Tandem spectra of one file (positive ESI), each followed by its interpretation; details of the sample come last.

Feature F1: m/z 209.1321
126.0219 / 1
155.0854 / 1 "C12H11+ (C4H6 lost)"
165.0696 / 4 "C13H9+ (C3H8 lost)"
166.0777 / 2
167.0853 / 5 "C13H11+ (C3H6 lost)"
179.0853 / 26 "C14H11+ (C2H6 lost)"
180.0930 / 3 "C14H12+•"
181.1009 / 4 "C14H13+ (C2H4 lost)"
192.0927 / 1
193.1007 / 3 "C15H13+ (CH4 lost)"
194.1088 / 26 "C15H14+•"
207.1167 / 1
209.1322 / 100 "C16H17+ (precursor)"
-> Composition C16H17+; not identified further. RT 338 s.

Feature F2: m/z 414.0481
57.0337 / 17 "C3H5O+"
70.0651 / 9
81.0334 / 12 "C5H5O+"
85.0283 / 94 "C4H5O2+"
86.0965 / 8
90.9944 / 9 "C3H4ClO+"
121.0050 / 15 "C4H6ClO2+"
163.0153 / 14 "C6H8ClO3+"
180.9818 / 21 "C6H7Cl2O2+"
181.0262 / 10 "C6H10ClO4+"
198.9922 / 100 "C6H9Cl2O3+"
216.0187 / 13 "C6H12Cl2NO3+"
216.0634 / 16 "C6H15ClNO5+"
234.0290 / 10 "C6H14Cl2NO4+"
-> Composition C12H23Cl3NO8+; not identified further. Likely class: Organooxygen compounds. RT 229 s.

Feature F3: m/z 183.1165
72.9370 / 2
113.9636 / 7
118.9671 / 8
131.9742 / 4
141.0693 / 4 "C11H9+ (C3H6 lost)"
142.0777 / 3 "C11H10+•"
143.0850 / 3 "C11H11+ (C3H4 lost)"
153.0697 / 13 "C12H9+ (C2H6 lost)"
155.0851 / 11 "C12H11+ (C2H4 lost)"
166.0777 / 3
167.0854 / 4 "C13H11+ (CH4 lost)"
168.0933 / 25 "C13H12+•"
181.1011 / 9
183.1167 / 100 "C14H15+ (precursor)"
-> Composition C14H15+; not identified further. RT 339 s.

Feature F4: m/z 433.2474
56.0497 / 12 "C3H6N+"
61.0107 / 15 "C2H5S+"
69.0698 / 8 "C5H9+"
70.0650 / 26 "C4H8N+"
84.0807 / 36 "C5H10N+"
86.0963 / 100 "C5H12N+"
104.0527 / 19 "C4H10NS+"
120.0808 / 7 "C8H10N+"
129.1022 / 20 "C6H13N2O+"
130.0865 / 22 "C6H12NO2+"
147.1126 / 24 "C6H15N2O2+"
255.0629 / 7
260.1972 / 17 "C12H26N3O3+"
433.2474 / 62 "C19H37N4O5S+ (precursor)"
-> Ion C19H37N4O5S+, likely [M+H]+ of C19H36N4O5S; structure open. RT 225 s.

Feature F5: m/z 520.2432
56.0499 / 21 "C3H6N+"
70.0651 / 62 "C4H8N+"
84.0444 / 46 "C4H6NO+"
84.0807 / 93 "C5H10N+"
102.0549 / 57 "C4H8NO2+"
104.0526 / 39 "C4H10NS+"
110.0713 / 18 "C5H8N3+"
129.1021 / 47 "C6H13N2O+"
130.0865 / 29 "C6H12NO2+"
146.0634 / 27 "C6H12NOS+"
147.1128 / 31 "C6H15N2O2+"
174.0586 / 15 "C7H12NO2S+"
218.1502 / 19 "C9H20N3O3+"
520.2419 / 100 "C21H38N5O8S+ (precursor)"
-> Ion C21H38N5O8S+, likely [M+H]+ of C21H37N5O8S; structure open. RT 183 s.
Structure candidates for C21H37N5O8S [M+H]+, most likely first: CSCCC(NC(C)=O)C(=O)NC(CCC(=O)O)C(=O)NC(C)C(=O)NC(CCCCN)C(=O)O (in silico) 22%; other 78%

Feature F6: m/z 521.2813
70.0652 / 48 "C4H8N+"
72.0808 / 17 "C4H10N+"
74.0603 / 6 "C3H8NO+"
84.0443 / 50 "C4H6NO+"
84.0807 / 17 "C5H10N+"
86.0964 / 92 "C5H12N+"
101.0704 / 4 "C4H9N2O+"
110.0713 / 6 "C5H8N3+"
129.1023 / 13 "C6H13N2O+"
130.0498 / 10 "C5H8NO3+"
132.1019 / 61 "C6H14NO2+"
198.1119 / 10 "C10H16NO3+"
244.1178 / 8 "C11H18NO5+"
261.1442 / 100 "C11H21N2O5+"
-> Composition C22H41N4O10+; not identified further. RT 198 s.

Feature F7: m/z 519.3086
107.0857 / 7 "C8H11+"
119.0857 / 8 "C9H11+"
121.1009 / 7 "C9H13+"
126.0220 / 45 "C2H8NO3S+"
133.1017 / 11 "C10H13+"
143.0855 / 6 "C11H11+"
159.1168 / 9 "C12H15+"
161.1327 / 8 "C12H17+"
171.1174 / 6 "C13H15+"
271.0601 / 29
281.2258 / 25 "C21H29+"
323.2383 / 15
448.2533 / 20
466.2623 / 100 "C25H40NO5S+ (2 H2O + NH3 lost)"
-> Ion C25H47N2O7S+, likely [M+NH4]+ of C25H43NO7S; structure open. RT 281 s.
Structure candidates for C25H43NO7S [M+NH4]+, most likely first: CC(CC(=O)NCCS(=O)(=O)O)C1CCC2C3C(O)CC4CC(O)CCC4(C)C3CC(O)C12C 16%; CC(CC(=O)NCCS(=O)(=O)O)C1CCC2C3C(O)C(O)C4CC(O)CCC4(C)C3CCC12C (in silico) 12%; CC12CCC(O)CC1CC(O)C1C2CC(O)C2(C)C(CCCC(=O)NCCS(=O)(=O)O)CCC12 4%; other 68%

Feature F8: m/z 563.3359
95.0852 / 6
105.0707 / 8
107.0858 / 9 "C8H11+"
138.0221 / 31
145.1014 / 6 "C11H13+"
156.0325 / 72 "C3H10NO4S+"
209.1326 / 21
213.1640 / 11 "C16H21+"
227.1424 / 11 "C16H19O+"
319.2431 / 14
337.2521 / 32
492.2764 / 100 "C27H42NO5S+ (H9NO3 lost)"
510.2892 / 25 "C27H44NO6S+ (2 H2O + NH3 lost)"
528.3026 / 8
-> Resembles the [M+NH4]+ spectrum of Cys-CA (CC(CCC(=O)NC(CS)C(=O)O)C1CCC2C3C(O)CC4CC(O)CCC4(C)C3CC(O)C12C, m/z 529.3306); the precursor differs by +H2O2. So [M+NH4]+ of C27H47NO8S. The formula is firmer than the structure. RT 329 s.

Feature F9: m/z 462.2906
57.0337 / 21 "C3H5O+"
70.0651 / 11
86.0964 / 9
87.0442 / 8 "C4H7O2+"
89.0596 / 100 "C4H9O2+"
101.0597 / 23 "C5H9O2+"
133.0858 / 61 "C6H13O3+"
145.0858 / 25 "C7H13O3+"
177.1121 / 15 "C8H17O4+"
189.1123 / 7 "C9H17O4+"
195.1224 / 6 "C8H19O5+"
207.1224 / 5 "C9H19O5+"
239.1487 / 6 "C10H23O6+"
445.2632 / 53 "C19H41O11+ (NH3 lost)"
-> Ion C19H44NO11+, likely [M+NH4]+ of C19H40O11; structure open. RT 228 s.
Structure candidates for C19H40O11 [M+NH4]+, most likely first: OCCOCCOCCOCCOCC(O)COCCOCCOCCOCCO (in silico) 6%; OCCOCCOCCOCCOCCOCC(O)COCCOCCOCCO (in silico) 5%; other 89%

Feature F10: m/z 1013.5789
70.0651 / 81 "C4H8N+"
72.0808 / 28 "C4H10N+"
84.0443 / 18 "C4H6NO+"
84.0807 / 55 "C5H10N+"
86.0963 / 50 "C5H12N+"
110.0710 / 24
120.0807 / 25 "C8H10N+"
126.0219 / 100 "C2H8NO3S+"
129.1020 / 21 "C6H13N2O+"
462.2685 / 22
480.2776 / 32 "C26H42NO5S+"
496.2710 / 15
497.2733 / 15
498.2844 / 25
-> Composition C52H89N2O13S2+; not identified further. Another ion of the same compound would help confirm this. RT 319 s.

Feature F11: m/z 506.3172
57.0337 / 9 "C3H5O+"
70.0651 / 20
72.0808 / 11
84.0807 / 11
86.0963 / 12
87.0440 / 10 "C4H7O2+"
89.0596 / 100 "C4H9O2+"
101.0597 / 14 "C5H9O2+"
129.1020 / 11
133.0859 / 58 "C6H13O3+"
145.0860 / 14 "C7H13O3+"
177.1121 / 17 "C8H17O4+"
189.1120 / 11 "C9H17O4+"
489.2895 / 34 "C21H45O12+ (NH3 lost)"
-> Ion C21H48NO12+, likely [M+NH4]+ of C21H44O12; structure open. RT 237 s.
Structure candidates for C21H44O12 [M+NH4]+, most likely first: OCCOCCOCCOCCOCCOCC(O)COCCOCCOCCOCCO (in silico) 6%; OCCOCCOCCOCCOCCOCCOCC(O)COCCOCCOCCO (in silico) 6%; other 88%

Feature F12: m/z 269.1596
57.0337 / 85 "C3H5O+"
59.0494 / 13 "C3H7O+"
70.0649 / 8
75.0441 / 8 "C3H7O2+"
89.0596 / 100 "C4H9O2+"
91.0692 / 10
101.0596 / 100 "C5H9O2+"
107.0701 / 10 "C4H11O3+"
133.0857 / 22 "C6H13O3+"
145.0856 / 26 "C7H13O3+"
151.0962 / 17 "C6H15O4+"
163.0964 / 19 "C7H15O4+"
207.1221 / 9 "C9H19O5+ (C2H6O2 lost)"
269.1594 / 36 "C11H25O7+ (precursor)"
-> Ion C11H25O7+, likely [M+H]+ of C11H24O7; structure open. Likely class: Glycerolipids. RT 185 s.
Structure candidates for C11H24O7 [M+H]+, most likely first: 1,3-bis[2-(2-hydroxyethoxy)ethoxy]propan-2-ol, OCCOCCOCC(O)COCCOCCO 15%; OCCOCCOCCOCC(O)COCCO (in silico) 8%; OCCOCCOCCOCCOCC(O)CO 8%; 2-[2-[1,3-bis(2-hydroxyethoxy)propan-2-yloxy]ethoxy]ethanol, OCCOCCOC(COCCO)COCCO 4%; other 65%

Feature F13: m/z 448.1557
56.0497 / 5 "C3H6N+"
84.0443 / 100 "C4H6NO+"
84.0805 / 3
86.0963 / 4 "C5H12N+"
102.0549 / 65 "C4H8NO2+"
130.0499 / 20 "C5H8NO3+"
144.0657 / 14 "C6H10NO3+"
148.0607 / 15 "C5H10NO4+"
167.0813 / 3
172.0605 / 24 "C7H10NO4+"
241.0806 / 12
259.0921 / 41 "C10H15N2O6+"
277.1027 / 9 "C10H17N2O7+"
-> Ion C17H26N3O11+, likely [M+H]+ of C17H25N3O11; structure open. Likely class: Polypeptides. RT 72 s.
Structure candidates for C17H25N3O11 [M+H]+, most likely first: CC(=O)NC(CCC(=O)O)C(=O)NC(CCC(=O)O)C(=O)NC(CCC(=O)O)C(=O)O (in silico) 20%; other 80%

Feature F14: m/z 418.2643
57.0337 / 22 "C3H5O+"
59.0493 / 5 "C3H7O+"
70.0650 / 8
87.0440 / 9 "C4H7O2+"
89.0596 / 100 "C4H9O2+"
101.0597 / 26 "C5H9O2+"
133.0858 / 58 "C6H13O3+"
145.0858 / 20 "C7H13O3+"
177.1119 / 12 "C8H17O4+"
189.1116 / 9 "C9H17O4+"
195.1226 / 12 "C8H19O5+"
207.1219 / 5 "C9H19O5+"
251.1480 / 6
401.2370 / 56 "C17H37O10+ (NH3 lost)"
-> Ion C17H40NO10+, likely [M+NH4]+ of C17H36O10; structure open. RT 222 s.
Structure candidates for C17H36O10 [M+NH4]+, most likely first: OCCOCCOCCOCCOCCOCC(O)COCCOCCO (in silico) 8%; OCCOCCOCCOCCOCC(O)COCCOCCOCCO (in silico) 7%; other 85%

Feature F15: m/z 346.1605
70.0288 / 7 "C3H4NO+"
84.0807 / 100 "C5H10N+"
88.0391 / 10 "C3H6NO2+"
129.1022 / 26 "C6H13N2O+"
130.0864 / 7 "C6H12NO2+"
147.1128 / 7 "C6H15N2O2+"
189.1232 / 67 "C8H17N2O3+"
199.1077 / 7 "C9H15N2O3+"
240.1334 / 8 "C11H18N3O3+"
282.1443 / 9 "C13H20N3O4+ (CH2O2 + H2O lost)"
300.1549 / 7 "C13H22N3O5+ (CH2O2 lost)"
304.1509 / 8 "C12H22N3O6+ (C2H2O lost)"
328.1492 / 7 "C14H22N3O6+ (H2O lost)"
346.1624 / 9 "C14H24N3O7+ (precursor)"
-> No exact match. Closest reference: N5-Acetyl-N2-gamma-L-glutamyl-L-ornithine, CC(=O)NCCCC(NC(=O)CCC(N)C(=O)O)C(=O)O ([M+H]+ 304.1503), shifted by +42.0106 (+C2H2O). Ion C14H24N3O7+, neutral C14H23N3O7. The link is tentative. RT 112 s.

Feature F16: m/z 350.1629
56.0497 / 19 "C3H6N+"
58.9952 / 16 "C2H3S+"
67.0543 / 23 "C5H7+"
86.0058 / 59 "C3H4NS+"
93.0699 / 19 "C7H9+"
97.0106 / 36 "C5H5S+"
109.1012 / 24 "C8H13+"
132.0114 / 55 "C4H6NO2S+"
154.1224 / 17 "C9H16NO+"
212.1104 / 51 "C11H18NOS+"
230.1204 / 22 "C11H20NO2S+"
258.1154 / 35 "C12H20NO3S+ (C3H8O3 lost)"
332.1519 / 59 "C15H26NO5S+ (H2O lost)"
350.1624 / 100 "C15H28NO6S+ (precursor)"
-> Ion C15H28NO6S+, likely [M+H]+ of C15H27NO6S; structure open. RT 234 s.
Structure candidates for C15H27NO6S [M+H]+, most likely first: O=C(CCCCCCCC1NC(C(=O)O)CS1)OCC(O)CO (in silico) 21%; other 79%

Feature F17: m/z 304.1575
56.0496 / 10 "C3H6N+"
58.9951 / 12 "C2H3S+"
67.0542 / 12 "C5H7+"
81.0698 / 16 "C6H9+"
86.9898 / 8 "C3H3OS+"
95.0855 / 10 "C7H11+"
97.0105 / 14 "C5H5S+"
121.1009 / 9 "C9H13+"
182.1541 / 23 "C11H20NO+"
223.1145 / 12 "C13H19OS+ (CH7NO3 lost)"
240.1414 / 22 "C13H22NOS+ (CH2O2 + H2O lost)"
258.1512 / 18 "C13H24NO2S+ (CH2O2 lost)"
286.1467 / 22 "C14H24NO3S+ (H2O lost)"
304.1571 / 100 "C14H26NO4S+ (precursor)"
-> Ion C14H26NO4S+, likely [M+H]+ of C14H25NO4S; structure open. Likely class: Carboxylic acids and derivatives. RT 284 s.
Structure candidates for C14H25NO4S [M+H]+, most likely first: O=C(O)CCCCCCCCCC1NC(C(=O)O)CS1 (in silico) 15%; other 85%

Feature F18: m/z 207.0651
67.0541 / 4
89.0387 / 5
118.0416 / 6
119.0491 / 73 "C8H7O+ (C3H4O3 lost)"
120.0806 / 18
132.0204 / 8
135.0437 / 5
147.0439 / 68 "C9H7O2+ coumaroyl acylium"
157.0398 / 8
164.0455 / 4
175.0389 / 100 "C10H7O3+ (CH4O lost)"
179.0700 / 6 "C10H11O3+ (CO lost)"
192.0431 / 4
207.0648 / 47 "C11H11O4+ (precursor)"
-> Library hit: Sinapic acid; C11H12O5; [M+H-H2O]+; COc1cc(C=CC(=O)O)cc(OC)c1O. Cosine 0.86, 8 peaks. RT 237 s.

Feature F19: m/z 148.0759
84.0443 / 32 "C4H6NO+ (C5H4 lost)"
86.0962 / 5
87.0997 / 6
102.0549 / 5
103.0542 / 12 "C8H7+ (CH3NO lost)"
120.0440 / 2 "C7H6NO+ (C2H4 lost)"
120.0807 / 21 "C8H10N+ (CO lost)"
124.9766 / 4
130.0394 / 2
130.0495 / 5
130.0650 / 5 "C9H8N+ (H2O lost)"
131.0487 / 10 "C9H7O+ (NH3 lost)"
133.0523 / 11 "C8H7NO+•"
148.0756 / 100 "C9H10NO+ (precursor)"
-> Composition C9H10NO+; not identified further. RT 180 s.

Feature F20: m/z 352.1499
70.0651 / 4
84.0444 / 14 "C4H6NO+"
84.0808 / 5 "C5H10N+"
102.0550 / 9 "C4H8NO2+"
103.0541 / 3
120.0808 / 100 "C8H10N+"
129.1021 / 5 "C6H13N2O+"
141.0658 / 6 "C6H9N2O2+"
159.0761 / 5 "C6H11N2O3+"
166.0862 / 6 "C9H12NO2+"
187.0710 / 5 "C7H11N2O4+"
223.1077 / 19 "C11H15N2O3+"
-> Ion C16H22N3O6+, likely [M+H]+ of C16H21N3O6; structure open. RT 198 s.
Structure candidates for C16H21N3O6 [M+H]+, most likely first: NC(CCC(=O)NC(Cc1ccccc1)C(=O)NCC(=O)O)C(=O)O (in silico) 20%; Glu-Phe-Gly, NC(CCC(=O)O)C(=O)NC(Cc1ccccc1)C(=O)NCC(=O)O 4%; Gly-Phe-Glu, NCC(=O)NC(Cc1ccccc1)C(=O)NC(CCC(=O)O)C(=O)O 3%; other 73%

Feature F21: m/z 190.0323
54.0341 / 68 "C3H4N+"
58.9951 / 17 "C2H3S+"
67.0542 / 10
86.0963 / 20
109.0106 / 54 "C6H5S+ (C4H3NO lost)"
135.0264 / 12 "C8H7S+ (C2HNO lost)"
135.9977 / 24 "C7H4OS+•"
137.0055 / 100 "C7H5OS+ (C3H3N lost)"
144.0840 / 9
162.0372 / 28 "C9H8NS+ (CO lost)"
163.0208 / 9 "C9H7OS+ (HCN lost)"
172.0213 / 9 "C10H6NS+ (H2O lost)"
173.0631 / 13
190.0319 / 42 "C10H8NOS+ (precursor)"
-> Composition C10H8NOS+; not identified further. RT 225 s.
Structure candidates, most likely first: 2-(2-cyanoethylsulfanyl)benzoic acid, N#CCCSc1ccccc1C(=O)O as [M+H-H2O]+ 30%; 4-oxo-2,3-dihydrothiochromene-3-carbonitrile, N#CC1CSc2ccccc2C1=O as [M+H]+ 4%; other 66%

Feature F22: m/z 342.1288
64.9047 / 4
70.0651 / 56 "C4H8N+"
84.0444 / 11 "C4H6NO+"
88.0393 / 12 "C3H6NO2+"
116.0705 / 100 "C5H10NO2+"
161.9869 / 4
181.0604 / 9 "C8H9N2O3+"
227.0663 / 5 "C9H11N2O5+"
249.0926 / 4
262.0231 / 4
-> Ion C14H20N3O7+, likely [M+H]+ of C14H19N3O7; structure open. RT 133 s.
Structure candidates, most likely first: O=C(O)CC(NC(=O)C1CCC(=O)N1)C(=O)N1CCCC1C(=O)O as [M+H]+ (in silico) 21%; Glu-Asp-Pro, NC(CCC(=O)O)C(=O)NC(CC(=O)O)C(=O)N1CCCC1C(=O)O as [M+H-H2O]+ 3%; other 76%

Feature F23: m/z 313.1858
57.0337 / 54 "C3H5O+"
59.0495 / 11 "C3H7O+"
70.0653 / 8
87.0442 / 5 "C4H7O2+"
89.0596 / 100 "C4H9O2+"
101.0597 / 72 "C5H9O2+"
107.0707 / 9 "C4H11O3+"
119.0704 / 6 "C5H11O3+"
133.0859 / 41 "C6H13O3+"
145.0857 / 32 "C7H13O3+"
151.0962 / 16 "C6H15O4+"
163.0971 / 7 "C7H15O4+"
207.1237 / 6
313.1851 / 31 "C13H29O8+ (precursor)"
-> Ion C13H29O8+, likely [M+H]+ of C13H28O8; structure open. RT 201 s.
Structure candidates for C13H28O8 [M+H]+, most likely first: OCCOCCOCCOCC(O)COCCOCCO (in silico) 13%; OCCOCCOCCOCC(CO)OCCOCCO 8%; OCCOCCOCC(COCCO)OCCOCCO 4%; pentaerythritol ethoxylate (3/4 EO/OH), OCCOCC(COCCO)(COCCO)COCCO 3%; other 72%

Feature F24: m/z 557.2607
70.0652 / 17 "C4H8N+"
72.0807 / 22 "C4H10N+"
84.0444 / 9 "C4H6NO+"
91.0542 / 9 "C7H7+"
102.0549 / 6 "C4H8NO2+"
119.0491 / 6 "C8H7O+"
120.0805 / 10 "C8H10N+"
136.0757 / 100 "C8H10NO+"
138.0917 / 5 "C8H12NO+"
156.1018 / 5 "C8H14NO2+"
183.1125 / 10 "C9H15N2O2+"
201.1234 / 16 "C9H17N2O3+"
229.1189 / 11 "C10H17N2O4+"
329.1499 / 23 "C18H21N2O4+"
-> Ion C28H37N4O8+, likely [M+H]+ of C28H36N4O8; structure open. Likely class: Polypeptides. RT 253 s.
Structure candidates for C28H36N4O8 [M+H]+, most likely first: CC(C)C(NC(=O)C(N)CCC(=O)O)C(=O)NC(Cc1ccc(O)cc1)C(=O)NC(Cc1ccccc1)C(=O)O (in silico) 20%; other 80%

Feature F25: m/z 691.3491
70.0651 / 71 "C4H8N+"
72.0807 / 12 "C4H10N+"
75.0553 / 21 "C2H7N2O+"
84.0444 / 20 "C4H6NO+"
84.0808 / 46 "C5H10N+"
86.0963 / 29 "C5H12N+"
101.0706 / 9 "C4H9N2O+"
114.0549 / 18 "C5H8NO2+"
120.0806 / 36 "C8H10N+"
129.1020 / 30 "C6H13N2O+"
175.1185 / 9 "C6H15N4O2+"
186.0873 / 23 "C7H12N3O3+"
188.1030 / 11 "C7H14N3O3+"
691.3535 / 100 "C30H47N10O9+ (precursor)"
-> Ion C30H47N10O9+, likely [M+H]+ of C30H46N10O9; structure open. RT 216 s.
Structure candidates for C30H46N10O9 [M+H]+, most likely first: CC(=O)NC(C)C(=O)NCC(=O)NC(CCC(N)=O)C(=O)NC(C)C(=O)NC(Cc1ccccc1)C(=O)NC(CCCNC(=N)N)C(=O)O (in silico) 22%; other 78%

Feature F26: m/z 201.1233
70.0651 / 100 "C4H8N+"
130.0863 / 10 "C6H12NO2+ (C3H5NO lost)"
132.9590 / 3
155.9749 / 4
201.1237 / 11 "C9H17N2O3+ (precursor)"
-> Composition C9H17N2O3+; not identified further. RT 70 s.

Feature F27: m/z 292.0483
116.0162 / 20 "C4H6NOS+"
120.0113 / 35 "C3H6NO2S+"
121.0282 / 24 "C7H5O2+"
129.9957 / 41 "C4H4NO2S+"
132.0114 / 79 "C4H6NO2S+"
144.0112 / 27 "C5H6NO2S+"
160.0061 / 24 "C5H6NO3S+"
188.0013 / 80 "C6H6NO4S+"
190.0163 / 46 "C6H8NO4S+"
204.1015 / 22
218.0111 / 28 "C7H8NO5S+ (C3H6O2 lost)"
232.0269 / 29 "C8H10NO5S+ (C2H4O2 lost)"
274.0910 / 19
292.0482 / 100 "C10H14NO7S+ (precursor)"
-> Best ion formula, uncertain: C10H14NO7S+. RT 77 s.

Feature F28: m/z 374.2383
57.0337 / 39 "C3H5O+"
70.0651 / 10
84.0806 / 15
86.0963 / 12
87.0439 / 8 "C4H7O2+"
89.0596 / 100 "C4H9O2+"
101.0596 / 41 "C5H9O2+"
133.0858 / 49 "C6H13O3+"
145.0858 / 37 "C7H13O3+"
151.0964 / 10 "C6H15O4+"
177.1120 / 8 "C8H17O4+"
195.1226 / 9 "C8H19O5+"
207.1226 / 9
357.2110 / 79 "C15H33O9+ (NH3 lost)"
-> Ion C15H36NO9+, likely [M+NH4]+ of C15H32O9; structure open. RT 213 s.
Structure candidates for C15H32O9 [M+NH4]+, most likely first: OCCOCCOCCOCCOCCOCCOCC(O)CO 30%; other 70%

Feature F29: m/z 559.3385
81.0697 / 9 "C6H9+"
126.0219 / 48 "C2H8NO3S+"
133.1017 / 9 "C10H13+"
159.1169 / 9 "C12H15+"
185.1320 / 9 "C14H17+"
199.1478 / 13 "C15H19+"
208.0633 / 9 "C7H14NO4S+"
209.1326 / 9 "C16H17+"
213.1631 / 13 "C16H21+"
227.1427 / 12 "C16H19O+"
319.2410 / 16 "C16H35N2O2S+"
337.2524 / 32 "C16H37N2O3S+"
462.2665 / 100 "C26H40NO4S+ (C2H11NO3 lost)"
480.2759 / 27 "C26H42NO5S+ (C2H9NO2 lost)"
-> C28H51N2O7S+ fits the precursor and fragments; [M+NH4]+ of C28H47NO7S. Structure not assigned. RT 340 s.

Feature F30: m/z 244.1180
69.0699 / 29 "C5H9+"
70.0651 / 7 "C4H8N+"
73.0284 / 7 "C3H5O2+"
73.0648 / 10 "C4H9O+"
83.0491 / 5 "C5H7O+"
85.0284 / 53 "C4H5O2+"
86.0964 / 20 "C5H12N+"
130.0502 / 11 "C5H8NO3+"
142.0499 / 61 "C6H8NO3+"
156.0655 / 5 "C7H10NO3+ (C4H8O2 lost)"
169.0858 / 38 "C9H13O3+ (C2H5NO2 lost)"
185.0809 / 7 "C9H13O4+ (C2H5NO lost)"
198.1124 / 72 "C10H16NO3+ (CH2O2 lost)"
244.1176 / 100 "C11H18NO5+ (precursor)"
-> Ion C11H18NO5+, likely [M+H]+ of C11H17NO5; structure open. RT 199 s.
Structure candidates for C11H17NO5 [M+H]+, most likely first: CC(C)CC(C(=O)O)N1CC(C(=O)O)CC1=O 37%; CCC(C)C(C(=O)O)N1CC(C(=O)O)CC1=O 5%; other 58%

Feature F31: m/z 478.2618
93.0698 / 16 "C7H9+"
95.0854 / 16 "C7H11+"
126.0219 / 92 "C2H8NO3S+"
157.1010 / 23 "C12H13+"
183.1166 / 17 "C14H15+"
208.0633 / 20 "C7H14NO4S+"
209.1322 / 23 "C16H17+"
225.1642 / 16 "C17H21+"
227.1425 / 16 "C16H19O+"
317.2255 / 31 "C24H29+"
335.2363 / 100 "C24H31O+"
353.2464 / 23 "C24H33O2+"
460.2508 / 77 "C26H38NO4S+ (H2O lost)"
478.2612 / 82 "C26H40NO5S+ (precursor)"
-> Composition C26H40NO5S+; not identified further. Likely class: Steroids and steroid derivatives. RT 276 s.

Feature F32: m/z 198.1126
68.0494 / 12 "C4H6N+"
69.0335 / 14 "C4H5O+"
69.0699 / 8 "C5H9+"
85.0283 / 11 "C4H5O2+"
86.0599 / 100 "C4H8NO+"
86.0964 / 11 "C5H12N+"
96.0442 / 23 "C5H6NO+"
114.0549 / 80 "C5H8NO2+ (C5H8O lost)"
124.1122 / 9 "C8H14N+ (C2H2O3 lost)"
142.0497 / 54 "C6H8NO3+ (C4H8 lost)"
152.1068 / 57 "C9H14NO+ (CH2O2 lost)"
169.0858 / 12 "C9H13O3+ (CH3N lost)"
170.1170 / 26 "C9H16NO2+ (CO lost)"
198.1129 / 36 "C10H16NO3+ (precursor)"
-> Composition C10H16NO3+; not identified further. RT 198 s.

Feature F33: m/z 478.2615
93.0698 / 9 "C7H9+"
105.0698 / 10 "C8H9+"
126.0218 / 100 "C2H8NO3S+"
157.1011 / 11 "C12H13+"
169.1016 / 9 "C13H13+"
183.1166 / 11 "C14H15+"
208.0635 / 27 "C7H14NO4S+"
209.1319 / 10 "C16H17+"
211.1479 / 12 "C16H19+"
317.2263 / 10 "C24H29+"
335.2360 / 48 "C24H31O+"
353.2465 / 11 "C24H33O2+"
460.2506 / 37 "C26H38NO4S+ (H2O lost)"
478.2612 / 81 "C26H40NO5S+ (precursor)"
-> Composition C26H40NO5S+; not identified further. Likely class: Steroids and steroid derivatives. RT 329 s.

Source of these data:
Source: Mus musculus
MS platform: Q Exactive
Extract: 70% methanol
Material: ileum
Study: BAAT knockout mouse metabolome
Keywords: Mouse, bile acid, BAAT
